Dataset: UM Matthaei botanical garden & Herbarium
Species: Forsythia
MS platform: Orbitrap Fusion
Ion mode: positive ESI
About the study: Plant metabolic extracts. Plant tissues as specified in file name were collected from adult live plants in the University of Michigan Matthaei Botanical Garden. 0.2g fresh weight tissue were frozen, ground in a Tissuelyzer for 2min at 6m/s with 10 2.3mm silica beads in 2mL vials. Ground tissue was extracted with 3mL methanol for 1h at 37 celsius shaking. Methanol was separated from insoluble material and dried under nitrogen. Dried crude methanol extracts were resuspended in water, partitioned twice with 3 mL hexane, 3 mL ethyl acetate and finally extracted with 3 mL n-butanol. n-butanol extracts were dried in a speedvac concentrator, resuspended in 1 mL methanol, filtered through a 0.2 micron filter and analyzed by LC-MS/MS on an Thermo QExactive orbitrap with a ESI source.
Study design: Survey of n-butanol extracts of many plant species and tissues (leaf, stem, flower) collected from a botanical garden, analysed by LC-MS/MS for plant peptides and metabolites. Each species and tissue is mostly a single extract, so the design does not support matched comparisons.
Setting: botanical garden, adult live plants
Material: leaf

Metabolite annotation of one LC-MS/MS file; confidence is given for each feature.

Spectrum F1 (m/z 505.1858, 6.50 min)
strong (>30%): 269.0809 [C16H13O4+] 177.0911 [C11H13O2+] 151.0756 [C9H11O2+] 505.1902 [C29H29O8+ precursor] 487.1752 [C29H27O7+ (loss of H2O)]
medium (5-30%): 189.0913 [C12H13O2+] 477.1932 [C28H29O7+ (loss of CO)] 469.1673 [C29H25O6+ (loss of 2 H2O)] 309.0758 [C18H13O5+] 455.1501 [C28H23O6+ (loss of CH6O2)] 283.0968 [C17H15O4+] 163.0392 [C9H7O3+] 427.1568 [C27H23O5+ (loss of C2H6O3)] 311.0909 137.0595 [C8H9O2+] 241.0859 [C15H13O3+]
weak (<5%): 437.1394 [C28H21O5+ (loss of CH8O3)] 121.0649 [C8H9O+] 461.2161 295.0962 293.0832 438.1447
Result: Best ion formula, uncertain: C29H29O8+.

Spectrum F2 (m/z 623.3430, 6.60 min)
strong (>30%): 443.2791 [C27H39O5+] 461.2911 [C27H41O6+] 351.2328 [C24H31O2+]
medium (5-30%): 369.2446 [C24H33O3+] 333.2214 [C24H29O+] 387.2513 85.0289 [C4H5O2+] 209.1330 [C16H17+] 335.0315 197.1328 [C15H17+] 335.0640 195.1172 [C15H15+] 341.2494 [C23H33O2+] 239.1439 [C17H19O+] 335.0984 [C13H19O10+] 425.2688 [C27H37O4+] 257.1546 [C17H21O2+] 181.1013 [C14H13+] 105.0707 [C8H9+] 261.7783 169.1018 [C13H13+] 131.0851 [C10H11+] 211.1482 [C16H19+] 171.1168 [C13H15+] 95.0859 [C7H11+] 448.0847 110.9225 472.4761
Result: The ion is C33H51O11+.

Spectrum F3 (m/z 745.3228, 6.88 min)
strong (>30%): 137.0598 [C8H9O2+] 355.1538 [C21H23O5+] 305.1172 [C20H17O3+]
medium (5-30%): 337.1435 [C21H21O4+] 373.1649 [C21H25O6+] 151.0756 [C9H11O2+] 323.1280 [C20H19O4+] 177.0910 [C11H13O2+] 237.1123 [C13H17O4+] 295.1332 [C19H19O3+] 149.0600 [C9H9O2+]
weak (<5%): 165.0548 [C9H9O3+] 177.0555
Result: The ion is C42H49O12+. Likely class: Furanoid lignans.

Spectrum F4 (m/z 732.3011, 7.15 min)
strong (>30%): 137.0598 [C8H9O2+] 697.2653 [C40H41O11+ (loss of H2O + NH3)] 475.1753 [C28H27O7+] 715.2748 [C40H43O12+ (loss of NH3)] 679.2535 [C40H39O10+ (loss of 2 H2O + NH3)] 561.2124 [C32H33O9+]
medium (5-30%): 271.0967 [C16H15O4+] 493.1859 [C28H29O8+] 457.1639 163.0750 [C10H11O2+] 579.2244 [C32H35O10+] 297.1109 273.1122 [C16H17O4+] 661.2419 519.2004 265.0859 [C17H13O3+] 647.2284 [C39H35O9+ (loss of CH11NO3)] 443.1477 543.1999 131.0491 [C9H7O+] 241.0859 [C15H13O3+] 187.0751 [C12H11O2+] 665.2420 [C39H37O10+ (loss of CH9NO2)] 321.1120 [C20H17O4+] 357.1333 [C20H21O6+] 189.0913 [C12H13O2+]
weak (<5%): 425.1398 [C27H21O5+] 177.0546 [C10H9O3+]
Result: C40H46NO12+; most likely C40H42O12 as [M+NH4]+. No structure assigned. Likely class: Furanoid lignans.

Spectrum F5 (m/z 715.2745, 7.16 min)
strong (>30%): 137.0598 [C8H9O2+]
medium (5-30%): 697.2639 [C40H41O11+ (loss of H2O)] 475.1751 [C28H27O7+] 679.2551 [C40H39O10+ (loss of 2 H2O)] 561.2122 [C32H33O9+] 457.1656 [C28H25O6+] 271.0964 [C16H15O4+] 163.0755 [C10H11O2+] 297.1121 [C18H17O4+] 661.2449 [C40H37O9+ (loss of 3 H2O)] 543.1997 493.1869 [C28H29O8+] 321.1126 [C20H17O4+] 715.2727 [C40H43O12+ precursor] 187.0757 [C12H11O2+] 241.0853 265.0861 [C17H13O3+] 647.2245 501.1896 273.1118 339.1225 [C20H19O5+]
weak (<5%): 579.2208 [C39H31O5+] 189.0916 [C12H13O2+] 483.1807 [C30H27O6+] 151.0757 [C9H11O2+] 425.1377 519.2013 [C30H31O8+] 443.1492
Result: C40H43O12+; most likely C40H42O12 as [M+H]+. No structure assigned. Likely class: Furanoid lignans.

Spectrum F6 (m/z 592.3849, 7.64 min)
strong (>30%): 83.0497 [C5H7O+] 203.1800 [C15H23+] 313.2734 [C19H37O3+] 147.1167 [C11H15+] 314.2779 109.1016 [C8H13+]
medium (5-30%): 95.0861 [C7H11+] 336.2624 133.1015 [C10H13+] 262.2249 335.2580 [C21H35O3+] 81.0705 [C6H9+] 261.2208 107.0859 [C8H11+] 119.0860 [C9H11+] 123.1171 [C9H15+] 55.0551 [C4H7+] 105.0702 [C8H9+] 121.1011 [C9H13+] 227.0928 [C11H15O5+] 93.0704 [C7H9+] 57.0707 [C4H9+] 69.0706 [C5H9+] 67.0550 [C5H7+] 135.1171 [C10H15+] 396.4522 437.3247 163.1482 [C12H19+]
Result: C33H54NO8+; most likely C33H50O8 as [M+NH4]+. No structure assigned.

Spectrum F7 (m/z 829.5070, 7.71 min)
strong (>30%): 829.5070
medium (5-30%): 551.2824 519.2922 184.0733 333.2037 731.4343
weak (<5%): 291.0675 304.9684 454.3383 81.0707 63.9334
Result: No annotation.

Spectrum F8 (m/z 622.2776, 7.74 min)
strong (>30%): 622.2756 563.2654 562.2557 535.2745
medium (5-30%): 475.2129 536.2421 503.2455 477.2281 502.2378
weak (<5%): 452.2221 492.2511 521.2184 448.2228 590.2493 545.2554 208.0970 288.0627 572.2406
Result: Unknown.

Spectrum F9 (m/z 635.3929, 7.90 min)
strong (>30%): 147.0441 [C9H7O2+] 407.3311 [C29H43O+]
medium (5-30%): 187.1481 [C14H19+] 201.1637 [C15H21+] 453.3367 [C30H45O3+] 219.1743 [C15H23O+] 189.1638 [C14H21+] 165.0549 [C9H9O3+] 203.1795 [C15H23+] 215.1796 [C16H23+] 435.3263 [C30H43O2+] 177.1639 [C13H21+] 213.1642 [C16H21+] 235.1691 [C15H23O2+] 175.1480 [C13H19+] 261.1846 247.1689 161.1323 [C12H17+] 119.0854 [C9H11+] 217.1586 [C15H21O+] 389.3197 109.1013 [C8H13+] 95.0860 [C7H11+] 191.1796 [C14H23+] 159.1166 [C12H15+] 125.0961 [C8H13O+] 107.0861 [C8H11+] 121.1014 [C9H13+]
Result: C39H55O7+; most likely C39H54O7 as [M+H]+. No structure assigned.

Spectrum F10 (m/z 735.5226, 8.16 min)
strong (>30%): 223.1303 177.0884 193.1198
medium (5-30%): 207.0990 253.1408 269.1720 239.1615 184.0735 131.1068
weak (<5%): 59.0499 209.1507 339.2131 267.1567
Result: No confident match or formula.

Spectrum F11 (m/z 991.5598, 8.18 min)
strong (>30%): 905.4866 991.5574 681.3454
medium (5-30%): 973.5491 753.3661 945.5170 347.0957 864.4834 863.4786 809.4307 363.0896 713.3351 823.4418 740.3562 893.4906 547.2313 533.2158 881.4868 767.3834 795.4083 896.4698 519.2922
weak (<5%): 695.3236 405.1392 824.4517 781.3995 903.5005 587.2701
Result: Not annotated.

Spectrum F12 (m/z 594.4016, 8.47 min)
strong (>30%): 205.1952 [C15H25+] 121.1014 [C9H13+]
medium (5-30%): 81.0705 [C6H9+] 149.1326 [C11H17+] 83.0498 [C5H7O+] 95.0860 [C7H11+] 109.1015 [C8H13+] 135.1170 [C10H15+]
weak (<5%): 107.0860
Result: C33H56NO8+; most likely C33H52O8 as [M+NH4]+. No structure assigned.
